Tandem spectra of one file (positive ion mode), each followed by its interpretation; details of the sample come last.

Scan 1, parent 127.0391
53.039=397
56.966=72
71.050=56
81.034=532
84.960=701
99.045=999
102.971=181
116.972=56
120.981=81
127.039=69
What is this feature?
Composition C6H7O3+; not identified further. Eluted at 264 s.
Peaks: 127.039: C6H7O3+ precursor; 99.045: C5H7O2+ (CO lost); 81.034: C5H5O+ (CH2O2 lost); 71.050: C4H7O+ (C2O2 lost); 53.039: C4H5+ (C2H2O3 lost)

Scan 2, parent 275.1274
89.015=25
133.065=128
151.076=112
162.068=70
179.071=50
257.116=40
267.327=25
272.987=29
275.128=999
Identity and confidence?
Composition C16H19O4+; not identified further. Eluted at 266 s.
Peaks: 275.128: C16H19O4+ precursor; 179.071: C10H11O3+ (C6H8O lost); 162.068: C10H10O2+•; 151.076: C9H11O2+; 133.065: C9H9O+

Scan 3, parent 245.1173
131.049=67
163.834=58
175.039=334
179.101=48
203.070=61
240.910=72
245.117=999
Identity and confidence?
Composition C15H17O3+; not identified further. Eluted at 267 s.
Peaks: 245.117: C15H17O3+ precursor; 203.070: C12H11O3+ (C3H6 lost); 175.039: C10H7O3+ (C5H10 lost); 131.049: C9H7O+

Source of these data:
Organism: Rattus norvegicus
MS platform: Q Exactive
Sample metadata: strain: Sprague Dawley; extract: methanol-water methanol-water (4:1); method: C18 reverse phase, positive mode, Q Exactive; latitude and longitude as deposited: 42.06 N, 87.67 W; time: time point 4; sleep: ad libitum; treatment: prebiotic diet (GOS and polydextrose); material: blood plasma
Dataset: ONR Primary - Stool and Plasma
MassIVE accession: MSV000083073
